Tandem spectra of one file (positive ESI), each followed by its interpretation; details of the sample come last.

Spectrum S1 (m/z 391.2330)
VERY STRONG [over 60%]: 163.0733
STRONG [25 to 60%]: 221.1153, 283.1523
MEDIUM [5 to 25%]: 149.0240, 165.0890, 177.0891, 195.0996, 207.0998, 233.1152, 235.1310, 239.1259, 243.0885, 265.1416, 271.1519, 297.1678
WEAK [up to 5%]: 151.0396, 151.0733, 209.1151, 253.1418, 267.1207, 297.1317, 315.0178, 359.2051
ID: Not annotated. Eluted at 227 s.

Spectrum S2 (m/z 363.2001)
VERY STRONG [over 60%]: 163.0732, 177.0889, 207.0996 [C7H15N2O5+]
MEDIUM [5 to 25%]: 225.1102 [C7H17N2O6+], 239.1258 [C8H19N2O6+], 255.1208, 269.1365 [C10H17N6O3+ (loss of C3H10O3)]
WEAK [up to 5%]: 253.1415, 283.1522 [C11H19N6O3+ (loss of C2H8O3)], 287.1469, 303.1379
ID: Likely formula C13H26N6O6 ([M+H]+, ion C13H27N6O6+). Class: Organonitrogen compounds. Eluted at 221 s.
Candidates for C13H26N6O6 [M+H]+, with the chance of each: COCN(CO)c1nc(N(CO)COC)nc(N(COC)COC)n1 (0.46) | COCN(COC)c1nc(N(CO)CO)nc(N(COC)COC)n1 (0.23) | other (0.31)

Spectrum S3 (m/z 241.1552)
VERY STRONG [over 60%]: 82.0661 [C5H8N+], 195.1500 [C11H19N2O+ (loss of CH2O2)]
MEDIUM [5 to 25%]: 84.0817 [C5H10N+], 86.0973 [C5H12N+], 100.0765 [C5H10NO+], 105.0707 [C8H9+], 167.1549 [C10H19N2+ (loss of C2H2O3)], 223.1454 [C12H19N2O2+ (loss of H2O)], 241.1549 [C12H21N2O3+ (precursor)]
WEAK [up to 5%]: 151.0739, 163.0733, 165.0898, 223.0878
ID: Ion formula C12H21N2O3+; adduct and structure open. Class: Carboxylic acids and derivatives. Eluted at 223 s.

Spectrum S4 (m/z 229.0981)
VERY STRONG [over 60%]: 211.0874 [C13H11N2O+ (loss of H2O)]
MEDIUM [5 to 25%]: 185.0717 [C11H9N2O+ (loss of C2H4O)], 193.0768 [C13H9N2+ (loss of 2 H2O)], 194.0846 [C13H10N2+•], 229.0981 [C13H13N2O2+ (precursor)]
WEAK [up to 5%]: 167.0610 [C11H7N2+ (loss of C2H6O2)], 169.0763
ID: Ion formula C13H13N2O2+; adduct and structure open. Class: Harmala alkaloids. Eluted at 228 s.

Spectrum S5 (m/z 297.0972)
VERY STRONG [over 60%]: 155.0709 [C8H11O3+], 195.0661 [C10H11O4+], 199.0609 [C9H11O5+ (loss of C5H6O2)], 279.0873 [C14H15O6+ (loss of H2O)]
STRONG [25 to 60%]: 205.0868 [C12H13O3+ (loss of C2H4O4)], 233.0818 [C13H13O4+ (loss of CH2O2 + H2O)], 251.0926 [C13H15O5+ (loss of CH2O2)]
MEDIUM [5 to 25%]: 113.0605 [C6H9O2+], 121.0291 [C7H5O2+], 139.0396 [C7H7O3+], 167.0707 [C9H11O3+], 181.0504 [C9H9O4+], 221.0817 [C12H13O4+ (loss of C2H4O3)], 227.0556 [C10H11O6+ (loss of C4H6O)], 261.0771 [C14H13O5+ (loss of 2 H2O)], 297.0956 [C14H17O7+ (precursor)]
WEAK [up to 5%]: 84.0816, 85.0293 [C4H5O2+], 93.0708, 109.0655 [C7H9O+], 126.0920, 130.0657, 133.0656, 145.0131, 153.0550, 163.0395, 165.0551, 167.0348, 177.0901, 185.0455 [C8H9O5+], 193.0872, 207.0667, 209.1293, 211.0608 [C10H11O5+ (loss of C4H6O2)], 251.1765, 279.1585
ID: Ion formula probably C14H17O7+. Eluted at 227 s.

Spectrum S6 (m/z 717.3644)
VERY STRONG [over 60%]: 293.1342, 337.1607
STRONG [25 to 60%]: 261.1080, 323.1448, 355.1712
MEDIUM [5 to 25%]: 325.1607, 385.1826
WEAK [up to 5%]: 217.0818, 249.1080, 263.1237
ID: No annotation. Eluted at 221 s.

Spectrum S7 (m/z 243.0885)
VERY STRONG [over 60%]: 243.0884 [C12H11N4O2+ (precursor)]
MEDIUM [5 to 25%]: 172.0875 [C10H10N3+ (loss of C2HNO2)], 216.0775 [C11H10N3O2+ (loss of HCN)]
WEAK [up to 5%]: 170.0718, 190.0981, 198.0668 [C11H8N3O+ (loss of CH3NO)], 200.0825 [C11H10N3O+ (loss of HNCO)]
ID: Putatively lumichrome (C12H10N4O2, [M+H]+): Cc1cc2nc3[nH]c(=O)[nH]c(=O)c3nc2cc1C Regioisomers cannot be ruled out by MS2. Class: Organoheterocyclic compounds / Pteridines and derivatives. Eluted at 227 s.

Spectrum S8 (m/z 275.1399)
VERY STRONG [over 60%]: 190.0871 [C11H12NO2+ (loss of C4H7NO)]
STRONG [25 to 60%]: 82.0650 [C5H8N+], 229.1344 [C14H17N2O+ (loss of CH2O2)]
MEDIUM [5 to 25%]: 98.0609 [C5H8NO+], 120.0816 [C8H10N+], 134.0607 [C8H8NO+], 144.0814 [C10H10N+], 160.0764 [C10H10NO+], 257.1295 [C15H17N2O2+ (loss of H2O)], 275.1415 [C15H19N2O3+ (precursor)]
WEAK [up to 5%]: 100.0765, 118.0659 [C8H8N+], 162.0554, 162.0919, 172.0767 [C11H10NO+], 205.0617
ID: Likely formula C15H18N2O3 ([M+H]+, ion C15H19N2O3+). Eluted at 222 s.

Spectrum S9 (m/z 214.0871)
VERY STRONG [over 60%]: 118.0658 [C8H8N+ (loss of C5H4O2)]
STRONG [25 to 60%]: 97.0293 [C5H5O2+], 214.0871 [C13H12NO2+ (precursor)]
WEAK [up to 5%]: 117.0580, 130.0658 [C9H8N+ (loss of C4H4O2)]
ID: Ion formula C13H12NO2+; adduct and structure open. Eluted at 221 s.

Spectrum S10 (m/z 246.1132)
VERY STRONG [over 60%]: 158.0970 [C11H12N+ (loss of C3H4O3)], 228.1026 [C14H14NO2+ (loss of H2O)], 246.1140 [C14H16NO3+ (precursor)]
STRONG [25 to 60%]: 144.0813 [C10H10N+], 160.0763 [C10H10NO+ (loss of C4H6O2)], 169.0866 [C9H13O3+ (loss of C5H3N)], 186.0920 [C12H12NO+ (loss of C2H4O2)], 204.1027 [C12H14NO2+ (loss of C2H2O)]
MEDIUM [5 to 25%]: 109.0655 [C7H9O+], 146.0968 [C10H12N+], 158.0609 [C10H8NO+ (loss of C4H8O2)], 176.1077 [C11H14NO+ (loss of C3H2O2)], 182.0974 [C13H12N+ (loss of CH2O2 + H2O)], 188.0713 [C11H10NO2+ (loss of C3H6O)], 193.1230, 200.0713 [C12H10NO2+ (loss of C2H6O)], 200.1078 [C13H14NO+ (loss of CH2O2)], 210.0921 [C14H12NO+ (loss of 2 H2O)]
WEAK [up to 5%]: 81.0708 [C6H9+], 120.0815 [C8H10N+], 121.0849, 123.0812 [C8H11O+], 123.1175, 130.0658 [C9H8N+], 132.0450 [C8H6NO+], 132.0815 [C9H10N+], 135.0811, 143.0735, 168.0814 [C12H10N+ (loss of C2H6O3)], 172.0761 [C11H10NO+ (loss of C3H6O2)], 183.1384, 184.0767 [C12H10NO+ (loss of C2H6O2)], 185.0841, 188.1075 [C12H14NO+ (loss of C2H2O2)], 228.0702, 229.1080
ID: Ion formula C14H16NO3+; adduct and structure open. Eluted at 226 s.

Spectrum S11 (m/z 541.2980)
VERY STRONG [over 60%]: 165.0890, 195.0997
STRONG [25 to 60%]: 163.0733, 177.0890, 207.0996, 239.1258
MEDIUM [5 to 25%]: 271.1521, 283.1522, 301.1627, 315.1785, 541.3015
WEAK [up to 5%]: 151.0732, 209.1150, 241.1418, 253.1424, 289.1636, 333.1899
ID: No confident match or formula. Eluted at 222 s.

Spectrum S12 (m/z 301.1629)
VERY STRONG [over 60%]: 163.0732
MEDIUM [5 to 25%]: 165.0889 [C6H9N6+], 177.0890 [C6H13N2O4+], 195.0997 [C7H11N6O+], 207.0996 [C8H11N6O+ (loss of C3H10O3)], 225.1102 [C8H13N6O2+ (loss of C3H8O2)], 239.1259 [C9H15N6O2+ (loss of C2H6O2)], 255.1136
WEAK [up to 5%]: 209.1153, 227.1183
ID: Likely formula C11H20N6O4 ([M+H]+, ion C11H21N6O4+). Eluted at 226 s.
Candidates, with the chance of each: COCNc1nc(N(CO)COC)nc(N(CO)COC)n1 as [M+H-H2O]+ (0.18) | COCNc1nc(NC(C)=O)nc(N(COC)COC)n1 as [M+H]+ (0.07) | COCN(CO)c1nc(NCO)nc(N(COC)COC)n1 as [M+H-H2O]+ (0.06) | COCNc1nc(N(C)COC)nc(N(C=O)COC)n1 as [M+H]+ (0.04) | other (0.65)

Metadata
Species: Epicoccum nigrum
MS platform: Q Exactive
Preparation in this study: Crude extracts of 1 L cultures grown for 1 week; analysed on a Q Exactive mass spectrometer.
Time: 1 week
Strain: cf0051
Setting: dark
Material: crude extract of culture
Dataset: Florida Citrus Strains crude extracts - 02212020
